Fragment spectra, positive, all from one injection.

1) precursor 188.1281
83.0860 18 C6H11+
93.0703 16 C7H9+
107.0859 14 C8H11+
111.0807 100 C7H11O+
125.0962 84 C8H13O+
129.0910 3
153.0909 49 C9H13O2+
171.1014 13 C9H15O3+
ID: The ion is C9H18NO3+. Likely class: Lactones. Estimated probability 1.00. Eluted at 251 s.

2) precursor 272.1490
109.0652 14 C7H9O+
111.0444 100 C6H7O2+
121.1014 10
123.1170 9 C9H15+
127.0755 4 C7H11O2+
139.1118 15 C9H15O+
149.0961 5 C10H13O+
167.1067 82 C10H15O2+
173.0961 6 C12H13O+
191.1065 7 C12H15O2+
209.1172 21 C12H17O3+
219.1015 11 C13H15O3+
237.1121 13 C13H17O4+
255.1226 44 C13H19O5+
ID: Likely formula C13H18O5 ([M+NH4]+, ion C13H22NO5+). Estimated probability 0.98. Eluted at 285 s.

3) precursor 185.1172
79.0548 20 C6H7+
93.0703 12 C7H9+
97.0651 83 C6H9O+
107.0858 56 C8H11+
109.0650 26 C7H9O+
111.0443 34 C6H7O2+
121.1013 47
125.0597 100 C7H9O2+
131.0854 16 C10H11+
135.0440 29
139.1116 28 C9H15O+
143.0701 58 C7H11O3+
149.0960 44 C10H13O+
167.1065 100 C10H15O2+
ID: The ion is C10H17O3+. Estimated probability 0.99. Eluted at 280 s.

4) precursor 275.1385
122.0602 34 C7H8NO+
136.0757 10 C8H10NO+
159.1167 12 C12H15+
161.0959 12 C11H13O+
187.1112 11 C13H15O+
188.1069 22 C12H14NO+
190.1227 11 C12H16NO+
202.1230 10 C13H16NO+
204.1382 29 C13H18NO+
230.1175 57 C14H16NO2+
232.1332 16 C14H18NO2+
242.1050 11 C14H14N2O2+•
257.1280 22
275.1387 100 C15H19N2O3+ (precursor)
ID: The ion is C15H19N2O3+. Estimated probability 0.98. Eluted at 254 s.

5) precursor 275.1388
101.0600 8 C5H9O2+
123.0807 8
187.1111 4 C13H15O+
212.1069 12 C14H14NO+
213.1119 7
222.1207 4
228.0886 27
229.0979 31 C13H13N2O2+
229.1334 8 C14H17N2O+
230.1174 6 C14H16NO2+
242.1048 41 C14H14N2O2+•
247.1455 5 C14H19N2O2+
257.1286 100 C15H17N2O2+
275.1384 68 C15H19N2O3+ (precursor)
ID: Likely formula C15H18N2O3 ([M+H]+, ion C15H19N2O3+). Estimated probability 0.90. Eluted at 285 s.

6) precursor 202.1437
79.0549 5 C6H7+
81.0705 3 C6H9+
91.0547 3 C7H7+
93.0703 10 C7H9+
105.0702 4 C8H9+
107.0859 26 C8H11+
109.0651 5 C7H9O+
121.1013 19
125.0963 13 C8H13O+
131.0856 9 C10H11+
139.1118 11
149.0961 67 C10H13O+
167.1067 100 C10H15O2+
185.1172 24
ID: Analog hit: a known compound | CC(C)(O)C1CC=C(CCO)C(O)C1 | [M+NH4]+ | delta -16.0313 | -CH4. So [M+NH4]+ of C10H16O3. The link is tentative. Eluted at 292 s.

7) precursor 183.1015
93.0703 6 C7H9+
95.0860 40 C7H11+
105.0702 5 C8H9+
109.1015 4
113.0599 9 C6H9O2+
113.9639 4
119.0857 19 C9H11+
121.1014 15
123.0806 100
125.0597 3
137.0961 8 C9H13O+
147.0804 25 C10H11O+
165.0910 29 C10H13O2+
183.1027 5 C10H15O3+ (precursor)
ID: Likely formula C10H14O3 ([M+H]+, ion C10H15O3+). Estimated probability 0.89. Eluted at 256 s.

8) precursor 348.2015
81.0705 5 C6H9+
101.0601 6 C5H9O2+
109.0651 36 C7H9O+
111.0444 5 C6H7O2+
121.1013 3
123.0806 10
127.0755 3
141.0910 3
169.0859 100 C9H13O3+
267.1587 4 C15H23O4+
295.1540 2
304.1915 3
313.1642 6 C16H25O6+
331.1733 2
ID: Likely formula C16H26O7 ([M+NH4]+, ion C16H30NO7+). Estimated probability 0.96. Eluted at 261 s.

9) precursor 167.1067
79.0548 4 C6H7+
81.0704 8 C6H9+
84.9602 32
93.0703 6 C7H9+
102.9706 7
107.0858 9 C8H11+
109.0650 100 C7H9O+
111.0443 15 C6H7O2+
121.1013 22
123.1169 7 C9H15+
125.0962 6 C8H13O+
139.1117 31 C9H15O+
149.0960 5 C10H13O+
167.1064 7 C10H15O2+ (precursor)
ID: The ion is C10H15O2+. Estimated probability 0.99. Eluted at 251 s.

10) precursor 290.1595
101.0601 18 C5H9O2+
109.0651 19 C7H9O+
111.0443 14 C6H7O2+
121.1013 10
123.0805 7
127.0755 31 C7H11O2+
139.1117 17 C9H15O+
157.1223 6 C9H17O2+
167.1067 17 C10H15O2+
169.0858 100 C9H13O3+
185.1172 12 C10H17O3+
227.1276 27 C12H19O4+
255.1224 5 C13H19O5+
273.1329 13 C13H21O6+
ID: The ion is C13H24NO6+. Estimated probability 0.99. Eluted at 235 s.

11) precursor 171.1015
83.0860 23 C6H11+
91.0546 3
93.0703 30 C7H9+
107.0858 34 C8H11+
111.0806 100 C7H11O+
125.0961 78 C8H13O+
153.0908 17 C9H13O2+
ID: Likely formula C9H14O3 ([M+H]+, ion C9H15O3+). Likely class: Lactones. Estimated probability 0.90. Eluted at 253 s.

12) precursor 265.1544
124.0759 11 C7H10NO+
149.1201 6 C10H15N+•
150.0913 6 C9H12NO+
159.1167 5 C12H15+
177.0898 5
187.1116 5 C13H15O+
204.1384 6 C13H18NO+
219.1501 21 C13H19N2O+
220.1333 9 C13H18NO2+
222.1488 8 C13H20NO2+
247.1081 8
247.1440 20 C14H19N2O2+
248.1279 11 C14H18NO3+
265.1551 100 C14H21N2O3+ (precursor)
ID: The ion is C14H21N2O3+. Estimated probability 0.99. Eluted at 230 s.

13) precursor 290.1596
101.0601 17 C5H9O2+
109.0651 19 C7H9O+
111.0443 14 C6H7O2+
121.1014 10
123.0806 9
127.0755 27 C7H11O2+
139.1117 14 C9H15O+
167.1067 15 C10H15O2+
169.0859 100 C9H13O3+
185.1172 9 C10H17O3+
203.0589 7
227.1277 24 C12H19O4+
255.1227 7 C13H19O5+
273.1331 13 C13H21O6+
ID: The ion is C13H24NO6+. Estimated probability 0.99. Eluted at 248 s.

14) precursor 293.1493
124.0759 7 C7H10NO+
152.0706 13 C8H10NO2+
202.1228 71 C13H16NO+
203.1069 8 C13H15O2+
218.1175 21 C13H16NO2+
220.1331 100 C13H18NO2+
231.1491 8 C14H19N2O+
242.1046 7
257.1287 21 C15H17N2O2+
258.1123 13 C15H16NO3+
264.1228 99 C14H18NO4+
275.1393 29 C15H19N2O3+
276.1465 10
293.1477 34 C15H21N2O4+ (precursor)
ID: Likely formula C15H20N2O4 ([M+H]+, ion C15H21N2O4+). Estimated probability 0.87. Eluted at 254 s.

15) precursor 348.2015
81.0705 5 C6H9+
101.0602 11 C5H9O2+
109.0651 42 C7H9O+
111.0444 6 C6H7O2+
121.1014 3
123.0807 10
127.0755 4 C7H11O2+
141.0910 4
147.0654 3
169.0859 100 C9H13O3+
187.0966 3
267.1588 2
313.1642 4
331.1747 3
ID: Likely formula C16H26O7 ([M+NH4]+, ion C16H30NO7+). Estimated probability 0.97. Eluted at 247 s.

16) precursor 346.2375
97.0654 2 C6H9O+
100.0761 3 C5H10NO+
105.0703 4 C8H9+
123.0806 4
149.0961 4 C10H13O+
161.0961 2 C11H13O+
171.1171 4 C13H15+
185.0812 2
190.1227 12 C12H16NO+
225.1121 2
245.1772 2 C16H23NO+•
293.1389 2
311.1488 2
346.2377 100 C21H32NO3+ (precursor)
ID: The ion is C21H32NO3+. Estimated probability 0.95. Eluted at 291 s.

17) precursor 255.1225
107.0859 37 C8H11+
109.0651 41 C7H9O+
109.1015 34 C8H13+
121.1013 39
123.0806 71
139.1118 41 C9H15O+
149.0961 63 C10H13O+
177.0910 59 C11H13O2+
179.1065 45 C11H15O2+
191.1066 100 C12H15O2+
201.0909 40 C13H13O2+
209.1171 39 C12H17O3+
219.1015 66 C13H15O3+
237.1117 64 C13H17O4+
ID: Likely formula C13H18O5 ([M+H]+, ion C13H19O5+). Estimated probability 0.82. Eluted at 273 s.
Candidates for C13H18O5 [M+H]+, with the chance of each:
- CC12CCC3CCCC4CC(=O)OC(O1)C34OO2 (0.18)
- CC(=O)C(CC(=O)O)C1=C(O)CC(C)(C)CC1=O (0.03)
- something else (0.79)

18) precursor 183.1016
81.0705 23 C6H9+
95.0860 54 C7H11+
99.0445 36 C5H7O2+
107.0859 27 C8H11+
109.0651 29 C7H9O+
109.1015 34 C8H13+
113.9639 37
119.0858 23 C9H11+
123.0806 100
123.1170 24
137.0961 65 C9H13O+
155.1066 72 C9H15O2+
165.0911 33 C10H13O2+
183.1013 28 C10H15O3+ (precursor)
ID: The ion is C10H15O3+. Estimated probability 1.00. Eluted at 290 s.

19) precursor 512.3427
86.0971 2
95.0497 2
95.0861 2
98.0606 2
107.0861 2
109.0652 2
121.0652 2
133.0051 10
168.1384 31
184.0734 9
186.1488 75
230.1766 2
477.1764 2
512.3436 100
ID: Not annotated. Eluted at 270 s.

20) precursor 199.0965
79.0548 9 C6H7+
85.0290 5 C4H5O2+
93.0704 6 C7H9+
95.0496 2
95.0860 3
97.0652 82 C6H9O+
99.0444 5 C5H7O2+
111.0807 25 C7H11O+
121.0650 3
123.0806 4
139.0753 100 C8H11O2+
ID: The ion is C10H15O4+. Estimated probability 1.00. Eluted at 291 s.

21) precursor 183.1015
85.0653 15 C5H9O+
91.0547 14 C7H7+
95.0860 36 C7H11+
105.0702 28 C8H9+
109.0651 20 C7H9O+
113.0600 17 C6H9O2+
113.9640 21
119.0858 31 C9H11+
123.0806 100
125.0598 89 C7H9O2+
137.0961 32 C9H13O+
147.0804 81 C10H11O+
165.0910 81 C10H13O2+
183.1017 19 C10H15O3+ (precursor)
ID: The ion is C10H15O3+. Estimated probability 1.00. Eluted at 271 s.

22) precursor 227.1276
107.0859 12 C8H11+
109.0651 34 C7H9O+
113.0600 14 C6H9O2+
121.1014 42
123.0806 100
135.0805 17 C9H11O+
139.1118 9 C9H15O+
145.1012 12 C11H13+
149.0961 35 C10H13O+
163.1117 20 C11H15O+
169.0859 42 C9H13O3+
191.1066 24 C12H15O2+
209.1172 11 C12H17O3+
227.1276 26 C12H19O4+ (precursor)
ID: The ion is C12H19O4+. Estimated probability 1.00. Eluted at 297 s.

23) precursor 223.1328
97.0652 29 C6H9O+
109.0651 72 C7H9O+
121.1013 31
123.0806 24
135.1168 55 C10H15+
137.0961 25 C9H13O+
145.1011 26 C11H13+
149.0961 24 C10H13O+
159.1168 60 C12H15+
163.1117 89 C11H15O+
177.1271 77 C12H17O+
187.1116 27 C13H15O+
205.1217 88
223.1321 100 C13H19O3+ (precursor)
ID: The ion is C13H19O3+. Estimated probability 1.00. Eluted at 259 s.

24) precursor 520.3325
87.0446 10 C4H7O2+
89.0602 100 C4H9O2+
131.0703 3 C6H11O3+
133.0859 70
175.0965 2 C8H15O4+
177.1120 17 C8H17O4+
221.1381 3 C10H21O5+
503.3057 9
ID: C22H46O12, seen as [M+NH4]+. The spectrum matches undecaethylene glycol, OCCOCCOCCOCCOCCOCCOCCOCCOCCOCCOCCO (MSI level 2). (Organooxygen compounds). Eluted at 253 s.

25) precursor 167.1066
79.0548 12 C6H7+
81.0704 34 C6H9+
84.9602 35
93.0703 7 C7H9+
102.9706 8
105.0702 6 C8H9+
107.0858 63 C8H11+
109.0650 100 C7H9O+
121.1013 49
123.1169 6 C9H15+
125.0961 46 C8H13O+
139.1116 7 C9H15O+
149.0960 13 C10H13O+
167.1065 45 C10H15O2+ (precursor)
ID: The ion is C10H15O2+. Estimated probability 1.00. Eluted at 286 s.

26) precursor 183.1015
93.0703 6 C7H9+
95.0859 36 C7H11+
100.1124 6
101.1157 6
109.1014 7 C8H13+
113.9639 10
119.0857 18 C9H11+
121.1013 7
123.0805 100
125.0598 18 C7H9O2+
137.0960 34 C9H13O+
147.0803 9 C10H11O+
165.0909 26 C10H13O2+
183.1016 23 C10H15O3+ (precursor)
ID: The ion is C10H15O3+. Estimated probability 1.00. Eluted at 281 s.

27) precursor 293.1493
96.0448 4 C5H6NO+
122.0602 13 C7H8NO+
124.0758 44 C7H10NO+
136.0757 3 C8H10NO+
152.0705 3 C8H10NO2+
163.1116 4 C11H15O+
165.0907 3 C10H13O2+
187.1116 3 C13H15O+
230.1174 4 C14H16NO2+
247.1429 3
248.1279 10 C14H18NO3+
275.1394 9 C15H19N2O3+
276.1225 4
293.1503 100 C15H21N2O4+ (precursor)
ID: Likely formula C15H20N2O4 ([M+H]+, ion C15H21N2O4+). Estimated probability 0.83. Eluted at 238 s.

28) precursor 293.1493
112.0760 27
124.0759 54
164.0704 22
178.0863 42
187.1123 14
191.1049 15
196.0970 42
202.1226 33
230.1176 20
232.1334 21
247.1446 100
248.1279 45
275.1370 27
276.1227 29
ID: No annotation. Eluted at 279 s.

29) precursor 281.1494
96.0813 7 C6H10N+
122.0604 9 C7H8NO+
124.0759 18 C7H10NO+
175.1118 8 C12H15O+
190.1228 7 C12H16NO+
203.1060 7
208.1334 15 C12H18NO2+
218.1175 7 C13H16NO2+
236.1280 19 C13H18NO3+
246.1124 7 C14H16NO3+
253.1547 12 C13H21N2O3+
263.1346 15
264.1228 22 C14H18NO4+
281.1490 100 C14H21N2O4+ (precursor)
ID: The ion is C14H21N2O4+. Estimated probability 0.91. Eluted at 228 s.

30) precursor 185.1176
79.0548 17 C6H7+
81.0705 19 C6H9+
93.0703 49 C7H9+
97.0652 12 C6H9O+
105.0703 12 C8H9+
107.0859 67 C8H11+
109.0651 20 C7H9O+
111.0807 11 C7H11O+
121.1014 71
125.0962 37 C8H13O+
131.0856 20 C10H11+
139.1117 37 C9H15O+
149.0961 94 C10H13O+
167.1066 100 C10H15O2+
ID: The ion is C10H17O3+. Estimated probability 1.00. Eluted at 292 s.

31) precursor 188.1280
83.0860 14 C6H11+
93.0703 16 C7H9+
107.0858 12 C8H11+
111.0806 100 C7H11O+
125.0961 72 C8H13O+
129.0910 3
153.0908 45 C9H13O2+
171.1014 11 C9H15O3+
ID: The ion is C9H18NO3+. Likely class: Lactones. Estimated probability 1.00. Eluted at 246 s.

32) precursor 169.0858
79.0548 10 C6H7+
81.0704 35 C6H9+
83.0497 3 C5H7O+
85.0653 9
95.0859 5
109.0651 100 C7H9O+
111.0443 59 C6H7O2+
123.0806 42
127.0391 3 C6H7O3+
127.0754 10 C7H11O2+
133.0648 7 C9H9O+
141.0910 4
151.0753 28 C9H11O2+
169.0865 32 C9H13O3+ (precursor)
ID: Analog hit: 3-hydroxy-4,6-nonadienoic acid | CCC=CC=CC(O)CC(=O)O | [M+H-H2O]+ | delta +15.9949 | +O. That gives C9H13O3+. The scaffold is a hypothesis. Eluted at 227 s.

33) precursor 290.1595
101.0601 15 C5H9O2+
109.0651 19 C7H9O+
111.0443 10 C6H7O2+
121.1013 8
123.0805 7
127.0755 24 C7H11O2+
139.1117 13 C9H15O+
157.1222 5 C9H17O2+
167.1066 12 C10H15O2+
169.0858 100 C9H13O3+
185.1171 7 C10H17O3+
227.1276 24 C12H19O4+
255.1223 4
273.1332 5 C13H21O6+
ID: The ion is C13H24NO6+. Estimated probability 0.99. Eluted at 229 s.

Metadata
Source given for the study: environmental samples
MS platform: Q Exactive
Time: 20 h
Setting: coastal seawater pier
Material: seawater extracted on PPL resin
Storage ph: 7
Treatment: xenobiotic mix spike
Dose: 1 ng
Title: Ocean Xenobiotoc PPL Extraction Efficiency Experiment
